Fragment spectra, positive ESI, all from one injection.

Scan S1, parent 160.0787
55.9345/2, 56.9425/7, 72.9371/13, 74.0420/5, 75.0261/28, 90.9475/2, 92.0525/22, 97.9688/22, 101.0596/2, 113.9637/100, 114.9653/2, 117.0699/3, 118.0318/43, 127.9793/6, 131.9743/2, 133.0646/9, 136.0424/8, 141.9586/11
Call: No annotation. RT 400 s.

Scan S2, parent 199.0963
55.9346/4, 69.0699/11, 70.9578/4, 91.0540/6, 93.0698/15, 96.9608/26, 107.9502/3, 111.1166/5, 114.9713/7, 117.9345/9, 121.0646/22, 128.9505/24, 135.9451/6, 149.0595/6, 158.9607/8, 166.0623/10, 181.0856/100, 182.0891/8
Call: C10H15O4+; most likely C10H14O4 as [M+H]+. No structure assigned. Class: Phenols. Confidence 0.99. RT 373 s.
Fragment ions: m/z 69.0699 C5H9+ (C5H6O4 lost); m/z 91.0540 C7H7+ (C3H8O4 lost); m/z 93.0698 C7H9+ (C3H6O4 lost); m/z 111.1166 C8H15+ (C2O4 lost); m/z 121.0646 C8H9O+ (C2H6O3 lost); m/z 149.0595 C9H9O2+ (CH6O2 lost); m/z 166.0623 C9H10O3+•; m/z 181.0856 C10H13O3+ (H2O lost)

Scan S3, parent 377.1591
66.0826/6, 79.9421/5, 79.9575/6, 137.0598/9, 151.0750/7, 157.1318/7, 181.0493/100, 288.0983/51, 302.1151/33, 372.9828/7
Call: Composition C20H25O7+; not identified further. Confidence 0.99. RT 393 s.
Fragment ions: m/z 137.0598 C8H9O2+; m/z 151.0750 C9H11O2+; m/z 181.0493 C9H9O4+ (C11H16O3 lost); m/z 288.0983 C16H16O5+•; m/z 302.1151 C17H18O5+•

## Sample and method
The study covers: Aspergillaceae sp., Meruliaceae sp.
MS platform: Q Exactive Plus
Sample: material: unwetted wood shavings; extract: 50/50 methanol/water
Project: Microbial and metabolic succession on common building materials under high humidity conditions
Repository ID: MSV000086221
